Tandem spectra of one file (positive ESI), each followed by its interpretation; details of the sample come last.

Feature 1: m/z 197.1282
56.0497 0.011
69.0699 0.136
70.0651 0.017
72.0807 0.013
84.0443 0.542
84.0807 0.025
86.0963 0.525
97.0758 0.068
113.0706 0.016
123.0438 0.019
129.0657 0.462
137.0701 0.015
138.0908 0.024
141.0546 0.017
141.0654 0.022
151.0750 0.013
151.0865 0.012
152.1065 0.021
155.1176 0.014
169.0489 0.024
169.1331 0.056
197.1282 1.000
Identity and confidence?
The ion is C10H17N2O2+. Class: Carboxylic acids and derivatives. Possibly formed in the source. Observed at 449 s.

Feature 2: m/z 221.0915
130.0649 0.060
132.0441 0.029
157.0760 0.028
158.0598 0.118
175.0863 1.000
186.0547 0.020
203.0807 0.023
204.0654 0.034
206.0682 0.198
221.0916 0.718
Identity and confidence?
Ion C11H13N2O3+, likely [M+H]+ of C11H12N2O3; structure open. Observed at 449 s.
Structure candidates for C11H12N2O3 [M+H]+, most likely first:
Oxindolylalanine, NC(CC1C(=O)Nc2ccccc21)C(=O)O 58%
O=C(O)C1CC2c3ccccc3NOC2N1 4%
2-(3-amino-2-oxo-3,4-dihydro-1H-quinolin-4-yl)acetic acid, NC1C(=O)Nc2ccccc2C1CC(=O)O 4%
O=C(O)C1CC2(O)c3ccccc3NC2N1 3%
not listed 31%

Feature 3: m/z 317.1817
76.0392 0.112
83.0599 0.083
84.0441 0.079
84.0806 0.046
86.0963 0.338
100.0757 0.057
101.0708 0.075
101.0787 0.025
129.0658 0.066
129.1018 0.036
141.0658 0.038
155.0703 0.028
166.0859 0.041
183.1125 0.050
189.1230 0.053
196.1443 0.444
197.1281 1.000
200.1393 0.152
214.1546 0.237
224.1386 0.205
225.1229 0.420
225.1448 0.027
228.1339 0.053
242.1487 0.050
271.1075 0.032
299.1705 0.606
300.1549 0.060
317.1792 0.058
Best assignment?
The ion is C13H25N4O5+. Class: Polypeptides. Observed at 449 s.

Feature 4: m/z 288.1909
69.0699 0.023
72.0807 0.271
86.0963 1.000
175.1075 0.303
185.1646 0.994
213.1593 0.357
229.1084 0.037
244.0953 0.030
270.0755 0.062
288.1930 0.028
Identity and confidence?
Ion C13H26N3O4+, likely [M+H]+ of C13H25N3O4; structure open. Class: Polypeptides. Observed at 450 s.
Structure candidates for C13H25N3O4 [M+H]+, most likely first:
Ile-Val-Gly, CCC(C)C(N)C(=O)NC(C(=O)NCC(=O)O)C(C)C 43%
Val-Ile-Gly, CCC(C)C(NC(=O)C(N)C(C)C)C(=O)NCC(=O)O 4%
not listed 53%

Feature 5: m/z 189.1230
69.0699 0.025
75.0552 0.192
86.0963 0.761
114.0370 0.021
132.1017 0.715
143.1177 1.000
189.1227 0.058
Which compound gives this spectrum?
Ion C8H17N2O3+, likely [M+H]+ of C8H16N2O3; structure open. Class: Carboxylic acids and derivatives. Observed at 453 s.
Structure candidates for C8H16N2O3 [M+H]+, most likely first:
Gly-Ile, CCC(C)C(NC(=O)CN)C(=O)O 15%
Gly-Leu, CC(C)CC(NC(=O)CN)C(=O)O 12%
not listed 73%

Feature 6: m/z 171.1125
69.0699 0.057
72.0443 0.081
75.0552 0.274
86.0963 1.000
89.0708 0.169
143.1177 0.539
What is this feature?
The ion is C8H15N2O2+. Class: Carboxylic acids and derivatives. Observed at 454 s.

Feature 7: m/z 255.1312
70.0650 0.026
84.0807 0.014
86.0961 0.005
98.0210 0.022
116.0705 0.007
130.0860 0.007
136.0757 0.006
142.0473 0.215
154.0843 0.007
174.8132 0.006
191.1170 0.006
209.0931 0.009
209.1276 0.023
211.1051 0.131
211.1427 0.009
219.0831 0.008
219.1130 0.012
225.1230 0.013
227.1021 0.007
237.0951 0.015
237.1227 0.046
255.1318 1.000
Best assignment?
Ion C10H20N2NaO4+, likely [M+Na]+ of C10H20N2O4; structure open. Class: Carboxylic acids and derivatives. Observed at 455 s.
Structure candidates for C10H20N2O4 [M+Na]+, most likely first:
Thr-Ile, CCC(C)C(NC(=O)C(N)C(C)O)C(=O)O 14%
Threonylleucine, CC(C)CC(NC(=O)C(N)C(C)O)C(=O)O 7%
not listed 79%

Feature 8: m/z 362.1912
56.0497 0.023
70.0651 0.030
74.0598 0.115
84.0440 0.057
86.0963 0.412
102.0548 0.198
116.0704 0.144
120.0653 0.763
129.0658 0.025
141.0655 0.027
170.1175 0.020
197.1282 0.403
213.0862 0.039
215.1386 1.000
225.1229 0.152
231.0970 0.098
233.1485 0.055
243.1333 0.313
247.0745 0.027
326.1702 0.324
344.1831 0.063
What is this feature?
Ion C15H28N3O7+, likely [M+H]+ of C15H27N3O7; structure open. Class: Polypeptides. Observed at 456 s.
Structure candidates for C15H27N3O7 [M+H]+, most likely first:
Ile-Glu-Thr, CCC(C)C(N)C(=O)NC(CCC(=O)O)C(=O)NC(C(=O)O)C(C)O 25%
Leu-Glu-Thr, CC(C)CC(N)C(=O)NC(CCC(=O)O)C(=O)NC(C(=O)O)C(C)O 5%
not listed 70%

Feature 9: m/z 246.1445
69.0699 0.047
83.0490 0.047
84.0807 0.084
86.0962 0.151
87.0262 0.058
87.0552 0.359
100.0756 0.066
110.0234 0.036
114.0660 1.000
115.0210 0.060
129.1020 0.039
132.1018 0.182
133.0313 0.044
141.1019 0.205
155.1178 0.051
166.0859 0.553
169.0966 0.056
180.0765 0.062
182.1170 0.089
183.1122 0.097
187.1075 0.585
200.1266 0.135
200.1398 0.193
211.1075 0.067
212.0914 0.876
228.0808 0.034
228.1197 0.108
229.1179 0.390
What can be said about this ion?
Ion C10H20N3O4+, likely [M+H]+ of C10H19N3O4; structure open. Class: Carboxylic acids and derivatives. Observed at 456 s.

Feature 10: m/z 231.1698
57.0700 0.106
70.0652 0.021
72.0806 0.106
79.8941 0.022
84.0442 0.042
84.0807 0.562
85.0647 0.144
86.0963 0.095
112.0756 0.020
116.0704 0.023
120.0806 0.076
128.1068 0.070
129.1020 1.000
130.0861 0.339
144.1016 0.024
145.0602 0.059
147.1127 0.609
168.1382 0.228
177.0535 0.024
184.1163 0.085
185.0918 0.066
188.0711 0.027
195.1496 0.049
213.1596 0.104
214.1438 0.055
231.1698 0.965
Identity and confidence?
Ion C11H23N2O3+, likely [M+H]+ of C11H22N2O3; structure open. Observed at 457 s.
Structure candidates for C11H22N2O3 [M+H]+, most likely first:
6-amino-2-(3-methylbutanoylamino)hexanoic acid, CC(C)CC(=O)NC(CCCCN)C(=O)O 12%
Lys-C5:0, CCCCC(=O)NC(CCCCN)C(=O)O (in silico) 12%
2-amino-6-(pentanoylamino)hexanoic acid, CCCCC(=O)NCCCCC(N)C(=O)O (in silico) 3%
not listed 73%

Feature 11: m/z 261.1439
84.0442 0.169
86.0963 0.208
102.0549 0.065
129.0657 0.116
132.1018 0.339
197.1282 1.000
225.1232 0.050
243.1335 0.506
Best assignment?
Ion C11H21N2O5+, likely [M+H]+ of C11H20N2O5; structure open. Observed at 457 s.
Structure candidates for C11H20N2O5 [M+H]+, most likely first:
Glu-Leu, CC(C)CC(NC(=O)C(N)CCC(=O)O)C(=O)O 34%
glutamylisoleucine, CCC(C)C(NC(=O)C(N)CCC(=O)O)C(=O)O 5%
not listed 61%

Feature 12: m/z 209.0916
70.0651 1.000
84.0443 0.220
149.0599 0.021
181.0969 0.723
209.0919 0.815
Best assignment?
The ion is C10H13N2O3+. Observed at 457 s.
Structure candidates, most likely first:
1,7-diazatricyclo[7.3.0.03,7]dodecane-2,6,8-trione, O=C1C2CCC(=O)N2C(=O)C2CCCN12 as [M+H]+ 21%
Cyclo(Pro-Glu), O=C(O)CCC1NC(=O)C2CCCN2C1=O as [M+H-H2O]+ 10%
PyroGlu-Pro, O=C1CCC(C(=O)N2CCCC2C(=O)O)N1 as [M+H-H2O]+ 6%
not listed 63%

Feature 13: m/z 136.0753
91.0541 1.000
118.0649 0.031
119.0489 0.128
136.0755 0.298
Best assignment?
The ion is C8H10NO+. Observed at 460 s.

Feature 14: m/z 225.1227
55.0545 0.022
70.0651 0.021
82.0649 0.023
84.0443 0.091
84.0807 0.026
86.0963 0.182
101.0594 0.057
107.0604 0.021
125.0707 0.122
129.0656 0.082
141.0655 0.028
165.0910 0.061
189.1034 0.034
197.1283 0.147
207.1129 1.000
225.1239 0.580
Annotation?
Ion C11H17N2O3+, likely [M+H]+ of C11H16N2O3; structure open. Observed at 461 s.

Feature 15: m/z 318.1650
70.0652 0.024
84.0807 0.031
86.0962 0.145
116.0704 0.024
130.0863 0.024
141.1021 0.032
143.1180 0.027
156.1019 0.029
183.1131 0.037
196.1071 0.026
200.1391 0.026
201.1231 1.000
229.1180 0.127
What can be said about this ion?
Ion C13H24N3O6+, likely [M+H]+ of C13H23N3O6; structure open. Observed at 461 s.
Structure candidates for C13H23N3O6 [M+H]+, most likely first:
Asp-Ile-Ala, CCC(C)C(NC(=O)C(N)CC(=O)O)C(=O)NC(C)C(=O)O 12%
Asp-Leu-Ala, CC(C)CC(NC(=O)C(N)CC(=O)O)C(=O)NC(C)C(=O)O 11%
not listed 77%

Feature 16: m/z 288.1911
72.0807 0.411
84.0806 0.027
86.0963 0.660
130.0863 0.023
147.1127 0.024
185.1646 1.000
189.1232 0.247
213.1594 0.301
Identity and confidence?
Ion C13H26N3O4+, likely [M+H]+ of C13H25N3O4; structure open. Observed at 462 s.

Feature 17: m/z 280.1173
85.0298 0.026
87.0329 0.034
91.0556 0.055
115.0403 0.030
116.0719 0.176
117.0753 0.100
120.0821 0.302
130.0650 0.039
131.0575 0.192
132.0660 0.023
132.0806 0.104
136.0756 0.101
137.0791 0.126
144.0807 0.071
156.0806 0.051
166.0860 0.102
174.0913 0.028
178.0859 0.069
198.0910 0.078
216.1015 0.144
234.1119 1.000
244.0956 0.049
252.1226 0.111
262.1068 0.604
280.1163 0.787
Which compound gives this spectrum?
The ion is C14H18NO5+. Observed at 464 s.
Structure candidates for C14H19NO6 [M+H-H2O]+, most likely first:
O=C(O)C(Cc1ccccc1)NCC(=O)C(O)C(O)CO 27%
O=C(O)C(Cc1ccccc1)NCC1(O)OCC(O)C1O 11%
not listed 62%

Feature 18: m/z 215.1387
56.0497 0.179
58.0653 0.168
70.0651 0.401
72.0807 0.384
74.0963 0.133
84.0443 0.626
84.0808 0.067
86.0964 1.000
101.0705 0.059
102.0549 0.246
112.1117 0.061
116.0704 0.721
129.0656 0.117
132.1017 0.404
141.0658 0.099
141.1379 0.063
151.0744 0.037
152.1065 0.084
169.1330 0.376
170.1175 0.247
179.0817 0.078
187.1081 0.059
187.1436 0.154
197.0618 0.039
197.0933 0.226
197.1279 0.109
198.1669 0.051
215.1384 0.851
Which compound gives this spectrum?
The ion is C10H19N2O3+. Class: Carboxylic acids and derivatives. Observed at 465 s.

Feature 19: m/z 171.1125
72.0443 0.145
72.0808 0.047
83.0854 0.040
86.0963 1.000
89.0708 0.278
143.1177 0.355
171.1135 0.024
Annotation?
The ion is C8H15N2O2+. Observed at 467 s.

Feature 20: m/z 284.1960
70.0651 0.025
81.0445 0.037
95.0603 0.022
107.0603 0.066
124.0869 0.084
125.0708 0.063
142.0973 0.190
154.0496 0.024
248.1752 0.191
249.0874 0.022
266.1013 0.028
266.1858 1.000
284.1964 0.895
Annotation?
Ion C14H26N3O3+, likely [M+H]+ of C14H25N3O3; structure open. Observed at 467 s.
Structure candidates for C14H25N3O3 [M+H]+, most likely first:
CCCCCC(O)CC(=O)NC(CO)Cc1cnc[nH]1 (in silico) 7%
CCC(O)CCCCC(=O)NC(CO)Cc1cnc[nH]1 (in silico) 3%
O=C(CCCCCCCO)NC(CO)Cc1cnc[nH]1 (in silico) 3%
not listed 87%

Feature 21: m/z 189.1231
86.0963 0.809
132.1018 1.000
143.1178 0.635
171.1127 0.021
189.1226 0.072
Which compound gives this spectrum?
Ion C8H17N2O3+, likely [M+H]+ of C8H16N2O3; structure open. Observed at 468 s.
Structure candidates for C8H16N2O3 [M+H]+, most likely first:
Gly-Ile, CCC(C)C(NC(=O)CN)C(=O)O 15%
Gly-Leu, CC(C)CC(NC(=O)CN)C(=O)O 12%
not listed 73%

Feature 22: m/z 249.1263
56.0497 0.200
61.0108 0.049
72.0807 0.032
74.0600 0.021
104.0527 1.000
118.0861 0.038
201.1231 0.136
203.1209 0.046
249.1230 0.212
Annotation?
Neutral formula C10H20N2O3S ([M+H]+); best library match met-val, SMILES S(C)CCC(N)C(=O)NC(C(=O)O)C(C)C. Observed at 468 s.

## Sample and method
Species: Homo sapiens
Treatment: omnivore diet
Method: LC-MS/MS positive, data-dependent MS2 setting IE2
Extract: wet
Material: stool
Title: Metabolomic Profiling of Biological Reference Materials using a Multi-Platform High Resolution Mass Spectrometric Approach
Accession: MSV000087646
